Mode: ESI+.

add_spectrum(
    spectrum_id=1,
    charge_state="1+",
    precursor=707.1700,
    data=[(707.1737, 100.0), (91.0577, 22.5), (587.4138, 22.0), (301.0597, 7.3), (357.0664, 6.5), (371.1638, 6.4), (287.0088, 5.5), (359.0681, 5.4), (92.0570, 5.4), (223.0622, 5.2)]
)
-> Unknown. tR 12.0 min.

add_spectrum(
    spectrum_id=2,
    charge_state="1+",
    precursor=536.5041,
    data=[(262.2530, 100.0, "C18H32N+"), (94.0652, 39.3, "C6H8N+"), (280.2635, 17.8, "C18H34NO+"), (299.0615, 12.1), (80.0497, 10.8, "C5H6N+"), (96.0808, 6.1, "C6H10N+"), (95.0856, 6.1, "C7H11+"), (518.4942, 5.9, "C34H64NO2+ (loss of H2O)"), (93.0700, 5.9, "C7H9+"), (105.0699, 5.4, "C8H9+")]
)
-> C34H66NO3+; most likely C34H65NO3 as [M+H]+. No structure assigned. Estimated probability 0.99. tR 12.0 min.

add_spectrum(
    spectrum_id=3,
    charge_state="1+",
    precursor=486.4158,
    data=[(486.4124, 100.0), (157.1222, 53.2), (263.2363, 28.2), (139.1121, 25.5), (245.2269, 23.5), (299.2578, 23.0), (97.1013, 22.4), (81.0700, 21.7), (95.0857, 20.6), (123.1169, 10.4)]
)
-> Not annotated. tR 12.3 min.

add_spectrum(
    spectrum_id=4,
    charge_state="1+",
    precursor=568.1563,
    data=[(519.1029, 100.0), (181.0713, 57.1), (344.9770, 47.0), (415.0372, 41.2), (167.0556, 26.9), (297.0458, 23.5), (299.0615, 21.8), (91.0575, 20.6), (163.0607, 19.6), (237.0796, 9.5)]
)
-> Unassigned. tR 12.5 min.

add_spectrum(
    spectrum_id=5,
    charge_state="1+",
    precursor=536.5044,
    data=[(262.2531, 100.0, "C18H32N+"), (94.0653, 42.6, "C6H8N+"), (280.2635, 19.9, "C18H34NO+"), (80.0497, 9.2, "C5H6N+"), (96.0809, 6.9, "C6H10N+"), (81.0702, 6.7, "C6H9+"), (518.4945, 6.0, "C34H64NO2+ (loss of H2O)"), (93.0700, 5.7, "C7H9+"), (82.0653, 5.4, "C5H8N+"), (119.0858, 5.4, "C9H11+")]
)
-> C34H66NO3+; most likely C34H65NO3 as [M+H]+. No structure assigned. Estimated probability 0.99. tR 12.6 min.

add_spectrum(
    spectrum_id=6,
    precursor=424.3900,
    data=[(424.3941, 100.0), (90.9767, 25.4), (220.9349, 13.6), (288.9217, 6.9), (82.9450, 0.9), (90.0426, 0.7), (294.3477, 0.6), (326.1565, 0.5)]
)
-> Unknown. tR 13.1 min.

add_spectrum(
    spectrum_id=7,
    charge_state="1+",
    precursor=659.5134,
    data=[(518.4937, 100.0, "C34H64NO2+ (loss of C2H8NO4P)"), (500.4829, 94.4, "C34H62NO+ (loss of C2H10NO5P)"), (262.2530, 87.0, "C18H32N+"), (280.2634, 32.9, "C18H34NO+"), (81.0702, 15.8, "C6H9+"), (95.0856, 13.5, "C7H11+"), (79.0546, 11.4, "C6H7+"), (94.0651, 10.9, "C6H8N+"), (83.0855, 8.7, "C6H11+"), (119.0859, 8.6, "C9H11+")]
)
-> C36H72N2O6P+; most likely C36H71N2O6P as [M+H]+. No structure assigned. Class: Organic phosphoric acids and derivatives. Estimated probability 1.00. tR 13.1 min.

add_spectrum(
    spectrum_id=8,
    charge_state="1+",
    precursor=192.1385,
    data=[(119.0493, 100.0, "C8H7O+ (loss of C4H11N)"), (192.1384, 86.2, "precursor"), (128.0193, 10.4), (100.0756, 5.4, "C5H10NO+ (loss of C7H8)"), (123.9640, 2.4), (91.0541, 2.2), (146.0300, 1.7), (100.0244, 1.3), (109.0648, 1.3), (133.0649, 1.2)]
)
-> The ion is C12H18NO+. Class: Benzene and substituted derivatives. Estimated probability 1.00. tR 13.2 min.

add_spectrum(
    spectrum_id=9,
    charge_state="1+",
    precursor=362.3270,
    data=[(362.3269, 100.0, "precursor"), (120.1020, 32.4, "C5H14NO2+"), (102.0915, 14.3, "C5H12NO+"), (88.0758, 5.3, "C4H10NO+"), (132.1020, 4.5, "C6H14NO2+"), (318.3003, 3.7, "C18H40NO3+ (loss of C2H4O)"), (277.2161, 3.5), (75.0444, 3.1, "C3H7O2+"), (309.2435, 2.7), (85.1012, 2.5, "C6H13+")]
)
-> C20H44NO4+; most likely C20H44NO4 as [M]+. No structure assigned. Class: Organonitrogen compounds. Estimated probability 0.97. tR 13.3 min.

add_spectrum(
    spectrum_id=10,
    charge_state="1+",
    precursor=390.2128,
    data=[(373.1862, 100.0, "C18H29O8+ (loss of NH3)"), (187.0966, 83.9, "C9H15O4+"), (111.0442, 36.1, "C6H7O2+"), (129.0547, 17.5, "C6H9O3+"), (169.0863, 14.7, "C9H13O3+"), (101.0596, 12.5, "C5H9O2+"), (227.1280, 10.5, "C12H19O4+ (loss of C6H13NO4)"), (245.1383, 7.5, "C12H21O5+ (loss of C6H11NO3)"), (147.0650, 6.1, "C6H11O4+"), (83.0494, 3.6)]
)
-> The ion is C18H32NO8+. Class: Carboxylic acids and derivatives. Estimated probability 1.00. tR 13.6 min.

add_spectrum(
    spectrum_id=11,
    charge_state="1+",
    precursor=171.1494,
    data=[(171.1494, 100.0, "precursor"), (89.0711, 68.5, "C3H9N2O+ (loss of C6H10)"), (88.9527, 15.9), (83.0857, 12.1, "C6H11+ (loss of C3H8N2O)"), (111.0442, 4.9), (111.0806, 4.5, "C7H11O+ (loss of C2H8N2)"), (107.0857, 3.8, "C8H11+ (loss of CH8N2O)"), (125.0597, 3.7), (97.0650, 3.6, "C6H9O+ (loss of C3H10N2)"), (106.9632, 3.2)]
)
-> C9H19N2O+; most likely C9H18N2O as [M+H]+. No structure assigned. Estimated probability 0.96. tR 13.6 min.

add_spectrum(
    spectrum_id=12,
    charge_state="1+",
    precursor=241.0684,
    data=[(101.0598, 100.0, "C5H9O2+ (loss of C4H5NaO4)"), (111.0441, 46.8, "C6H7O2+ (loss of C3H7NaO4)"), (129.0548, 40.2, "C6H9O3+ (loss of C3H5NaO3)"), (181.0476, 32.9, "C7H10NaO4+ (loss of C2H4O2)"), (241.0680, 29.2, "precursor"), (83.0494, 17.5, "C5H7O+ (loss of C4H7NaO5)"), (147.0651, 15.4, "C6H11O4+ (loss of C3H3NaO2)"), (159.0658, 12.4, "C7H11O4+ (loss of C2H3NaO2)"), (95.0859, 9.1, "C7H11+ (loss of C2H3NaO6)"), (107.0858, 9.0)]
)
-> C9H14NaO6+; most likely C9H14O6 as [M+Na]+. No structure assigned. Estimated probability 0.95. tR 13.9 min.

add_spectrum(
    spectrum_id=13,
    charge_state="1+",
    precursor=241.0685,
    data=[(101.0599, 100.0, "C5H9O2+ (loss of C4H5NaO4)"), (111.0441, 51.4, "C6H7O2+ (loss of C3H7NaO4)"), (181.0473, 48.7, "C7H10NaO4+ (loss of C2H4O2)"), (241.0682, 44.8, "precursor"), (129.0546, 41.5, "C6H9O3+ (loss of C3H5NaO3)"), (83.0492, 23.3, "C5H7O+ (loss of C4H7NaO5)"), (159.0652, 19.1, "C7H11O4+ (loss of C2H3NaO2)"), (147.0652, 15.8, "C6H11O4+ (loss of C3H3NaO2)"), (163.0756, 13.1), (181.0861, 12.7)]
)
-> C9H14NaO6+; most likely C9H14O6 as [M+Na]+. No structure assigned. Estimated probability 0.96. tR 14.4 min.

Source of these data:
Source given for the study: environmental samples
MS platform: Q Exactive
Extract: solid-phase extraction (PPL)
Material: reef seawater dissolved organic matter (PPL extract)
Setting: coral reef, Moorea
Dataset: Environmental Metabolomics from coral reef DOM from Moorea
